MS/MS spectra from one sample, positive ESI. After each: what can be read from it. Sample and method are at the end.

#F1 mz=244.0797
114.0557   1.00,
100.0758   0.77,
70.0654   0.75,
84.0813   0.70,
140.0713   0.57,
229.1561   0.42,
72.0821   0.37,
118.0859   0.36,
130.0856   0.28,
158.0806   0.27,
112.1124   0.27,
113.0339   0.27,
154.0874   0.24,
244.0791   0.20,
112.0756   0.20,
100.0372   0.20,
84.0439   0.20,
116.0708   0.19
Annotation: C8H15NNaO6+; most likely C8H15NO6 as [M+Na]+. No structure assigned. Likely class: Organooxygen compounds. This ion alone may not settle the call. (p = 0.91). It comes off at 16 s.
Assigned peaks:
- 70.0654 C4H8N+
- 72.0821 C4H10N+
- 84.0439 C4H6NO+
- 84.0813 C5H10N+
- 100.0372 C2H7NNaO2+
- 100.0758 C5H10NO+
- 112.0756 C6H10NO+
- 114.0557 C5H8NO2+
- 116.0708 C5H10NO2+
- 118.0859 C5H12NO2+
- 140.0713 C7H10NO2+
- 244.0791 C8H15NNaO6+ (precursor)

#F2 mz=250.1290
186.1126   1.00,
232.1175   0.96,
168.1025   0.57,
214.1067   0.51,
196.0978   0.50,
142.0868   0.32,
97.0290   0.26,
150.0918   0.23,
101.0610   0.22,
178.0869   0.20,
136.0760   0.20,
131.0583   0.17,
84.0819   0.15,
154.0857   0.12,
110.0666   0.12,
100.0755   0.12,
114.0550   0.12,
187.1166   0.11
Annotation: C10H20NO6+; most likely C10H19NO6 as [M+H]+. No structure assigned. (p = 0.97). It comes off at 19 s.
Possible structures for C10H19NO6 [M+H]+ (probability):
- O=C(O)CCCCNCC(=O)C(O)C(O)CO (in silico), p=0.06
- O=C(O)CCCCNCC1(O)OCC(O)C1O, p=0.05
- other, p=0.89
Assigned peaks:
- 84.0819 C5H10N+
- 97.0290 C5H5O2+
- 100.0755 C5H10NO+
- 101.0610 C5H9O2+
- 114.0550 C5H8NO2+
- 136.0760 C8H10NO+
- 142.0868 C7H12NO2+
- 150.0918 C9H12NO+
- 168.1025 C9H14NO2+ (loss of CH6O4)
- 178.0869 C10H12NO2+ (loss of H8O4)
- 186.1126 C9H16NO3+ (loss of CH2O2 + H2O)
- 196.0978 C10H14NO3+ (loss of 3 H2O)
- 232.1175 C10H18NO5+ (loss of H2O)

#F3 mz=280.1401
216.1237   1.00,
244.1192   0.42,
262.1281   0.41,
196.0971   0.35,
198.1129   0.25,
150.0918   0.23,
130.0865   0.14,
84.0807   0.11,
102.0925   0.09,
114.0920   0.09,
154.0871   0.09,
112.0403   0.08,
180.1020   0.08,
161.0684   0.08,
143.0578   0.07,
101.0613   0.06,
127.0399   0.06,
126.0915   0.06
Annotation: Level 3: related to the [M+H]+ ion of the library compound, CC(C)(C)C(N)C(=O)OCC(=O)C(O)C(O)C(O)CO, with -CH2 (-14.0157 Da). So [M+H]+ of C11H21NO7. The formula is firmer than the structure. It comes off at 19 s.
Assigned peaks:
- 84.0807 C5H10N+
- 102.0925 C5H12NO+
- 114.0920 C6H12NO+
- 130.0865 C6H12NO2+
- 150.0918 C9H12NO+
- 154.0871 C8H12NO2+
- 196.0971 C10H14NO3+ (loss of CH8O4)
- 198.1129 C10H16NO3+ (loss of CH6O4)
- 216.1237 C10H18NO4+ (loss of CH2O2 + H2O)
- 244.1192 C11H18NO5+ (loss of 2 H2O)
- 262.1281 C11H20NO6+ (loss of H2O)

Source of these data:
Organism or sample type: Acinonyx jubatus
Acquired on: maXis
Treatment: pre-transition diet
Material: feces
Health: healthy
Data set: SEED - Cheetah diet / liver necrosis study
Keywords: cheetah, liver, diet, food, fecal
